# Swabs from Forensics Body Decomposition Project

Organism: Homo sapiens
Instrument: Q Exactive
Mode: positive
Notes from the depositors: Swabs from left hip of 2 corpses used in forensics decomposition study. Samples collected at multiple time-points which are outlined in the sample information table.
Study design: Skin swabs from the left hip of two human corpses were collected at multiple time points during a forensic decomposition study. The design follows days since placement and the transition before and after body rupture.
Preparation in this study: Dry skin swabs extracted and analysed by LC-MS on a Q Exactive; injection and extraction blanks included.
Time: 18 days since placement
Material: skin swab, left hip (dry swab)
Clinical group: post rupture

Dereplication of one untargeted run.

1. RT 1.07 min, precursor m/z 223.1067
223.1101 = 6 [precursor]
206.1168 = 3
200.9718 = 5
178.1053 = 3
178.0870 = 4 [C10H12NO2+ (loss of CH3NO)]
177.9563 = 3
177.1021 = 23 [C10H13N2O+ (loss of CH2O2)]
167.0899 = 8
166.0861 = 66 [C9H12NO2+ (loss of C2H3NO)]
165.0545 = 4 [C9H9O3+ (loss of C2H6N2)]
155.9744 = 4
149.0594 = 3 [C9H9O2+ (loss of C2H6N2O)]
136.0756 = 5
121.0843 = 9
121.0650 = 8 [C8H9O+]
120.0809 = 100 [C8H10N+]
119.0495 = 4 [C8H7O+]
114.0663 = 8
107.0494 = 26 [C7H7O+]
93.0704 = 3 [C7H9+]
89.0603 = 5
86.0968 = 4 [C5H12N+]
84.0813 = 3 [C5H10N+]
76.0399 = 7
Best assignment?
Level 3: C11H14N2O3 | [M+H]+ | Glycyl-L-phenylalanine or isomer | NCC(=O)NC(Cc1ccccc1)C(=O)O

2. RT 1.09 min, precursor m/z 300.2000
284.1786 = 9
283.1747 = 54 [C12H27O7+ (loss of NH3)]
265.1551 = 7
241.1047 = 5
229.1582 = 8
213.1591 = 7
189.1232 = 5
187.1110 = 3
185.1647 = 15
177.1121 = 17
171.0786 = 5
159.1149 = 5
157.1357 = 3
141.1039 = 5
138.0928 = 4
137.0978 = 5
134.0909 = 4
133.0859 = 61 [C6H13O3+]
129.1039 = 3
129.0658 = 9
126.0924 = 3
116.0708 = 23
114.0666 = 7
107.0716 = 4
95.0867 = 3
90.0644 = 4
89.0602 = 100 [C4H9O2+]
87.0446 = 6 [C4H7O2+]
86.0969 = 33
86.0605 = 8
84.0821 = 8
84.0456 = 4
81.0711 = 4
What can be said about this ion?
The ion is C12H30NO7+. Confidence 1.00.

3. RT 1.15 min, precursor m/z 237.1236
237.1246 = 11 [precursor]
219.2103 = 3
213.9225 = 10
191.1180 = 6 [C11H15N2O+ (loss of CH2O2)]
183.9119 = 3
167.0898 = 11
166.0862 = 100 [C9H12NO2+ (loss of C3H5NO)]
149.0599 = 4
133.0859 = 14
121.0843 = 6
121.0648 = 5 [C8H9O+]
120.0809 = 74 [C8H10N+]
105.0702 = 24 [C8H9+]
100.1125 = 3
95.0860 = 3
89.0602 = 29
87.0446 = 8 [C4H7O2+]
86.0969 = 7 [C5H12N+]
84.0812 = 4 [C5H10N+]
81.0705 = 4
79.0549 = 3
What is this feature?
Ion C12H17N2O3+, likely [M+H]+ of C12H16N2O3; structure open. Confidence 0.97.
Structure candidates for C12H16N2O3 [M+H]+, most likely first: 2-[[2-(methylamino)acetyl]amino]-3-phenylpropanoic acid, CNCC(=O)NC(Cc1ccccc1)C(=O)O (in silico) (0.19); beta-Ala-Phe, NCCC(=O)NC(Cc1ccccc1)C(=O)O (0.04); something else (0.77)

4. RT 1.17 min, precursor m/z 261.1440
244.1176 = 19 [C11H18NO5+ (loss of NH3)]
239.0254 = 11
214.1434 = 7
198.1125 = 20 [C10H16NO3+ (loss of CH5NO2)]
197.1278 = 4
184.1332 = 3
170.1175 = 5 [C9H16NO2+ (loss of C2H5NO3)]
142.0498 = 4 [C6H8NO3+]
133.1055 = 6
132.1019 = 83 [C6H14NO2+]
130.0500 = 18 [C5H8NO3+]
87.1002 = 7
87.0445 = 4
86.0969 = 100 [C5H12N+]
86.0606 = 4 [C4H8NO+]
84.0814 = 3
84.0449 = 36 [C4H6NO+]
Which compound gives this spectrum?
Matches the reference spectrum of gamma-Glutamylleucine. Formula C11H20N2O5, ion [M+H]+, structure CC(C)CC(NC(=O)CCC(N)C(=O)O)C(=O)O. Isomers are not excluded.

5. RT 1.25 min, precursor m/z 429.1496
429.1490 = 100 [precursor]
412.1508 = 6
411.1387 = 30 [C14H29NaO10P+ (loss of H2O)]
367.1187 = 4
350.1869 = 18
349.1830 = 96 [C14H30NaO8+ (loss of HPO3)]
349.1425 = 5
331.1725 = 12 [C14H28NaO7+ (loss of H3PO4)]
302.1759 = 4
215.1423 = 4
140.0683 = 7
86.0971 = 8
86.0615 = 3
Identity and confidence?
Ion C14H31NaO11P+, likely [M+Na]+ of C14H31O11P; structure open. Class: Organic phosphoric acids and derivatives. This ion alone may not settle the call. Confidence 0.91.

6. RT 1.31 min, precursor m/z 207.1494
207.1490 = 36 [precursor]
203.9382 = 7
191.1261 = 17
190.1225 = 100 [C12H16NO+ (loss of NH3)]
184.9691 = 13
149.0598 = 10
148.0760 = 4
136.0756 = 4
121.0648 = 8 [C8H9O+ (loss of C4H10N2)]
120.0810 = 14 [C8H10N+ (loss of C4H9NO)]
107.0857 = 3
105.0336 = 3
91.0546 = 15 [C7H7+]
86.0969 = 4 [C5H12N+]
84.0813 = 4
81.0703 = 3
What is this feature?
Ion C12H19N2O+, likely [M+H]+ of C12H18N2O; structure open. Class: Benzene and substituted derivatives. Confidence 0.93.
Structure candidates for C12H18N2O [M+H]+, most likely first: N-(4-aminobutyl)-2-phenylacetamide, NCCCCNC(=O)Cc1ccccc1 (in silico) (0.23); something else (0.77)

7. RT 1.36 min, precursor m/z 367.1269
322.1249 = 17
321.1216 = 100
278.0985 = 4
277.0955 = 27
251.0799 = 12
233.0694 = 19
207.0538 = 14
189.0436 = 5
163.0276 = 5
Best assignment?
Unknown.

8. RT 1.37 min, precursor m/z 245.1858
245.1856 = 100 [precursor]
229.1624 = 12
228.1591 = 72 [C12H22NO3+ (loss of NH3)]
227.1752 = 12 [C12H23N2O2+ (loss of H2O)]
210.1678 = 2
210.1489 = 13 [C12H20NO2+ (loss of H2O + NH3)]
209.1645 = 14 [C12H21N2O+ (loss of 2 H2O)]
186.1484 = 3 [C10H20NO2+ (loss of C2H5NO)]
175.0963 = 9
157.0857 = 3 [C8H13O3+ (loss of C4H12N2)]
156.1017 = 6 [C8H14NO2+ (loss of C4H11NO)]
139.0753 = 3
138.0912 = 3
137.0596 = 2
124.0869 = 4
114.0663 = 2
111.0807 = 3 [C7H11O+]
86.0969 = 5 [C5H12N+]
85.0289 = 2
83.0861 = 3 [C6H11+]
Best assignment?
Ion C12H25N2O3+, likely [M+H]+ of C12H24N2O3; structure open. Class: Fatty Acyls. Confidence 0.97.
Structure candidates for C12H24N2O3 [M+H]+, most likely first: NCCCCNC(=O)CCCCCCC(=O)O (in silico) (0.15); N-(6-aminohexanoyl)-6-aminohexanoic acid, NCCCCCC(=O)NCCCCCC(=O)O (0.04); something else (0.81)

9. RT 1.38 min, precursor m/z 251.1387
251.1391 = 100 [precursor]
235.1478 = 27
235.1199 = 6
234.1348 = 14
234.1151 = 10
233.1283 = 90 [C13H17N2O2+ (loss of H2O)]
229.0420 = 15
228.9132 = 11
225.0233 = 10
223.1443 = 14 [C12H19N2O2+ (loss of CO)]
217.1339 = 10
200.9215 = 7
192.1049 = 6
192.0507 = 22
188.1096 = 8
146.0617 = 7
136.0771 = 6
133.0876 = 11
132.0492 = 7
129.1039 = 10
121.0663 = 8
121.0285 = 52 [C7H5O2+]
120.0809 = 12 [C8H10N+]
109.1027 = 7
105.0350 = 10
104.1084 = 9
103.0405 = 12
95.0870 = 12
95.0618 = 7
93.0705 = 9 [C7H9+]
89.0601 = 19
87.0446 = 14 [C4H7O2+]
86.0969 = 30 [C5H12N+]
84.0821 = 13
84.0456 = 8
81.0704 = 10 [C6H9+]
Which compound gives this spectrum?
The ion is C13H19N2O3+. Confidence 0.98.

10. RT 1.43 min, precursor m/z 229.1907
229.1908 = 90 [precursor]
214.1435 = 4
213.1678 = 3
212.1642 = 21 [C12H22NO2+ (loss of NH3)]
211.1798 = 5
194.1538 = 18 [C12H20NO+ (loss of H2O + NH3)]
172.1330 = 3
170.1175 = 5 [C9H16NO2+ (loss of C3H9N)]
156.1019 = 5 [C8H14NO2+ (loss of C4H11N)]
139.0754 = 5
138.0911 = 5
137.0597 = 6
129.1023 = 3
128.1073 = 3
126.0915 = 10 [C7H12NO+]
121.0650 = 3
118.0864 = 3
117.0746 = 4
116.0708 = 68 [C5H10NO2+]
115.0868 = 4
113.1075 = 4
111.0808 = 3
109.0651 = 11 [C7H9O+]
105.0701 = 8 [C8H9+]
103.1234 = 7 [C5H15N2+]
100.0761 = 5 [C5H10NO+]
95.0858 = 3
87.1001 = 6
86.0969 = 100 [C5H12N+]
84.0812 = 7 [C5H10N+]
83.0862 = 3
81.0704 = 12 [C6H9+]
79.0546 = 3
Which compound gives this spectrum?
Ion C12H25N2O2+, likely [M+H]+ of C12H24N2O2; structure open. Confidence 0.78.

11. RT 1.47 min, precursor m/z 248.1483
248.1486 = 40 [precursor]
240.0581 = 7
230.1381 = 23 [C11H20NO4+ (loss of H2O)]
222.0433 = 10
212.1282 = 13 [C11H18NO3+ (loss of 2 H2O)]
202.1436 = 22 [C10H20NO3+ (loss of CH2O2)]
185.1368 = 11
184.1331 = 100 [C10H18NO2+ (loss of CH2O2 + H2O)]
172.1357 = 7
167.1264 = 7
167.1066 = 6 [C10H15O2+ (loss of CH7NO3)]
166.1225 = 38 [C10H16NO+ (loss of CH6O4)]
149.0965 = 9 [C10H13O+ (loss of CH9NO4)]
146.0600 = 8 [C9H8NO+]
145.0858 = 6 [C7H13O3+]
138.1296 = 7
137.0598 = 9 [C8H9O2+]
136.0755 = 6 [C8H10NO+]
129.1026 = 8
128.0721 = 7
124.0870 = 14
121.1013 = 9
121.0650 = 7 [C8H9O+]
120.0812 = 9 [C8H10N+]
109.0663 = 7
107.0858 = 9 [C8H11+]
98.0606 = 7 [C5H8NO+]
95.0860 = 6 [C7H11+]
93.0704 = 8 [C7H9+]
91.0547 = 8 [C7H7+]
86.0969 = 16 [C5H12N+]
86.0606 = 38 [C4H8NO+]
84.0812 = 10 [C5H10N+]
84.0449 = 7 [C4H6NO+]
81.0705 = 16 [C6H9+]
79.0549 = 7 [C6H7+]
What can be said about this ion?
Ion C11H22NO5+, likely [M+H]+ of C11H21NO5; structure open. Class: Carboxylic acids and derivatives. Confidence 0.96.

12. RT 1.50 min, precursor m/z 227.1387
227.1387 = 76 [precursor]
218.9281 = 4
212.1646 = 5
210.1476 = 4
209.1297 = 4 [C11H17N2O2+ (loss of H2O)]
200.9177 = 4
199.1442 = 4 [C10H19N2O2+ (loss of CO)]
185.1280 = 6 [C9H17N2O2+ (loss of C2H2O)]
181.1332 = 4 [C10H17N2O+ (loss of CH2O2)]
173.0806 = 4
155.0693 = 3
137.0598 = 14 [C8H9O2+ (loss of C3H10N2O)]
131.0489 = 5 [C9H7O+ (loss of C2H12N2O2)]
128.0810 = 6
128.0724 = 5
121.0650 = 6 [C8H9O+]
116.0708 = 16 [C5H10NO2+]
114.0914 = 7 [C6H12NO+]
114.0662 = 4
114.0552 = 18 [C5H8NO2+]
110.9393 = 6
109.0651 = 10 [C7H9O+]
106.0736 = 5
105.0702 = 78 [C8H9+]
103.0547 = 4
95.0858 = 3
93.0703 = 4
87.1000 = 4
86.0969 = 100 [C5H12N+]
86.0605 = 11 [C4H8NO+]
84.0813 = 5 [C5H10N+]
81.0704 = 7 [C6H9+]
80.0499 = 4
79.0547 = 4
Best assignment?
Ion C11H19N2O3+, likely [M+H]+ of C11H18N2O3; structure open. Class: Carboxylic acids and derivatives. Confidence 0.96.
Structure candidates for C11H18N2O3 [M+H]+, most likely first: CC(C)CC1NC(=O)C2C(O)CCN2C1=O (0.12); cyclo(L-Leu-L-4-Hyp), CC(C)CC1NC(=O)C2CC(O)CN2C1=O (0.07); CCC(C)C1NC(=O)C2CC(O)CN2C1=O (0.05); CC(C)CC1N=C(O)C2CCC(O)N2C1=O (0.04); CCC(C)C1NC(=O)C2CCC(O)N2C1=O (0.04); something else (0.68)

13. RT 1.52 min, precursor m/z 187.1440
187.1440 = 100 [precursor]
181.9506 = 1
171.1211 = 3
170.1540 = 1
170.1174 = 25 [C9H16NO2+ (loss of NH3)]
169.1334 = 12 [C9H17N2O+ (loss of H2O)]
168.0543 = 1
165.9814 = 1
163.9400 = 1
160.0756 = 5
152.1069 = 5 [C9H14NO+ (loss of H2O + NH3)]
151.0756 = 1
146.0596 = 1
143.1263 = 1
142.1588 = 1
142.1226 = 11 [C8H16NO+ (loss of CH3NO)]
139.0511 = 1
128.1434 = 2 [C8H18N+ (loss of CHNO2)]
128.1070 = 7 [C7H14NO+ (loss of C2H5NO)]
125.1155 = 1
125.0961 = 1
124.1122 = 14 [C8H14N+ (loss of CH5NO2)]
123.9455 = 1
123.0806 = 6 [C8H11O+ (loss of CH8N2O)]
115.1119 = 3 [C7H15O+ (loss of C2H4N2O)]
107.0858 = 3 [C8H11+ (loss of CH8N2O2)]
105.0704 = 1 [C8H9+ (loss of CH10N2O2)]
99.0808 = 2 [C6H11O+ (loss of C3H8N2O)]
97.1015 = 1 [C7H13+ (loss of C2H6N2O2)]
95.0859 = 3 [C7H11+ (loss of C2H8N2O2)]
88.0221 = 1
86.0969 = 2 [C5H12N+]
83.0860 = 1 [C6H11+]
82.0656 = 1 [C5H8N+]
81.0704 = 3 [C6H9+]
79.0548 = 4 [C6H7+]
What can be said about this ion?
Ion formula probably C9H19N2O2+. Confidence 0.81.

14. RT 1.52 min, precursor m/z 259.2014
259.2016 = 97 [precursor]
242.1746 = 15 [C13H24NO3+ (loss of NH3)]
242.1374 = 5
241.1909 = 8 [C13H25N2O2+ (loss of H2O)]
241.1546 = 4
224.1645 = 11 [C13H22NO2+ (loss of H2O + NH3)]
223.1803 = 15 [C13H23N2O+ (loss of 2 H2O)]
201.1312 = 6
200.1280 = 56 [C10H18NO3+ (loss of C3H9N)]
184.1332 = 4 [C10H18NO2+ (loss of C3H9NO)]
182.1174 = 13 [C10H16NO2+ (loss of C3H11NO)]
175.0969 = 5
170.1174 = 15 [C9H16NO2+ (loss of C4H11NO)]
165.0909 = 7
164.1070 = 6 [C10H14NO+ (loss of C3H13NO2)]
156.1018 = 6 [C8H14NO2+]
154.1225 = 20 [C9H16NO+]
143.0701 = 4 [C7H11O3+]
139.0754 = 10 [C8H11O2+]
136.0756 = 4 [C8H10NO+]
124.1121 = 7 [C8H14N+]
123.0805 = 6 [C8H11O+]
121.0649 = 5 [C8H9O+]
119.0857 = 5 [C9H11+]
111.0806 = 8 [C7H11O+]
98.0605 = 4 [C5H8NO+]
95.0859 = 5 [C7H11+]
93.0703 = 4 [C7H9+]
89.0350 = 10 [C2H5N2O2+]
88.0398 = 6 [C3H6NO2+]
87.1001 = 6
87.0557 = 6 [C3H7N2O+]
86.0969 = 100 [C5H12N+]
85.0401 = 9 [C3H5N2O+]
84.0813 = 8 [C5H10N+]
83.0860 = 12 [C6H11+]
Identity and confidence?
Ion C13H27N2O3+, likely [M+H]+ of C13H26N2O3; structure open. Class: Fatty Acyls. Confidence 0.88.
Structure candidates for C13H26N2O3 [M+H]+, most likely first: NCCCCCNC(=O)CCCCCCC(=O)O (in silico) (0.16); something else (0.84)

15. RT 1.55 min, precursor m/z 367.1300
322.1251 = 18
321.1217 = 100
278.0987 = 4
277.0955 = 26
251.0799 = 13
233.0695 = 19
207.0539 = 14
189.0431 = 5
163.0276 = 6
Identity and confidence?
Not annotated.

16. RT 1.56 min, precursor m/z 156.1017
156.1018 = 32 [precursor]
140.0787 = 6
139.0753 = 52 [C8H11O2+ (loss of NH3)]
138.0913 = 14 [C8H12NO+ (loss of H2O)]
129.1105 = 4
129.0910 = 4 [C7H13O2+ (loss of HCN)]
128.1071 = 42 [C7H14NO+ (loss of CO)]
125.0026 = 70
121.0650 = 14 [C8H9O+ (loss of H2O + NH3)]
112.0839 = 9
111.0807 = 89 [C7H11O+ (loss of CH3NO)]
110.0967 = 28 [C7H12N+ (loss of CH2O2)]
106.9922 = 30
100.0397 = 6 [C4H6NO2+ (loss of C4H8)]
97.0652 = 11 [C6H9O+ (loss of C2H5NO)]
97.0080 = 22
95.0860 = 25 [C7H11+ (loss of CH3NO2)]
95.0496 = 4 [C6H7O+ (loss of C2H7NO)]
93.0703 = 27 [C7H9+ (loss of CH5NO2)]
91.0546 = 4
86.0969 = 27 [C5H12N+ (loss of C3H2O2)]
86.0606 = 5 [C4H8NO+ (loss of C4H6O)]
85.1017 = 7 [C6H13+ (loss of C2HNO2)]
84.0893 = 8
83.0861 = 100 [C6H11+ (loss of C2H3NO2)]
79.0548 = 8 [C6H7+ (loss of C2H7NO2)]
78.9976 = 5
What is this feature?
The ion is C8H14NO2+. Confidence 1.00.

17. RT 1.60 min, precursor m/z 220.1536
220.1536 = 41 [precursor]
204.1377 = 6
204.1018 = 33
202.1437 = 8 [C10H20NO3+ (loss of H2O)]
184.1331 = 16 [C10H18NO2+ (loss of 2 H2O)]
178.1221 = 4
177.0906 = 4
176.0708 = 6
167.0704 = 4
160.1332 = 5 [C8H18NO2+ (loss of C2H4O2)]
158.0600 = 3
142.1226 = 31 [C8H16NO+ (loss of C2H6O3)]
139.0751 = 5 [C8H11O2+ (loss of C2H11NO2)]
130.0651 = 4
124.1122 = 5 [C8H14N+ (loss of C2H8O4)]
121.0649 = 13 [C8H9O+ (loss of C2H13NO3)]
120.0809 = 4 [C8H10N+]
119.0493 = 5 [C8H7O+]
115.0758 = 3
106.0371 = 4
105.0700 = 6 [C8H9+]
105.0338 = 100 [C7H5O+]
91.0547 = 4
89.0602 = 4
88.0398 = 36 [C3H6NO2+]
86.0969 = 15 [C5H12N+]
84.0449 = 3
81.0703 = 4
What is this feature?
Ion C10H22NO4+, likely [M+H]+ of C10H21NO4; structure open. Confidence 0.96.

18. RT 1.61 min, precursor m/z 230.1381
230.1389 = 74 [precursor]
214.1470 = 12
212.1645 = 27
212.1317 = 12
185.0480 = 19
175.1178 = 12
175.0966 = 41 [C8H15O4+ (loss of C3H5N)]
174.1125 = 48 [C8H16NO3+ (loss of C3H4O)]
172.1332 = 44 [C9H18NO2+ (loss of C2H2O2)]
170.1175 = 58 [C9H16NO2+ (loss of C2H4O2)]
168.1384 = 26 [C10H18NO+ (loss of CH2O3)]
157.0861 = 23 [C8H13O3+ (loss of C3H7NO)]
156.1019 = 100 [C8H14NO2+ (loss of C3H6O2)]
148.0607 = 12 [C5H10NO4+ (loss of C6H10)]
139.0754 = 90 [C8H11O2+ (loss of C3H9NO2)]
138.0913 = 32 [C8H12NO+ (loss of C3H8O3)]
130.0502 = 13 [C5H8NO3+]
129.1039 = 17
128.1071 = 36 [C7H14NO+]
121.0649 = 21 [C8H9O+]
116.0709 = 44 [C5H10NO2+]
115.0868 = 17
111.0808 = 54 [C7H11O+]
110.0967 = 14 [C7H12N+]
109.1027 = 14
105.0703 = 22 [C8H9+]
100.0762 = 12 [C5H10NO+]
97.0653 = 13 [C6H9O+]
95.0860 = 83 [C7H11+]
93.0704 = 19 [C7H9+]
90.0555 = 14 [C3H8NO2+]
86.0970 = 90 [C5H12N+]
84.0814 = 29 [C5H10N+]
84.0450 = 13 [C4H6NO+]
83.0861 = 46 [C6H11+]
81.0704 = 13 [C6H9+]
Best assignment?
The ion is C11H20NO4+. Confidence 0.96.
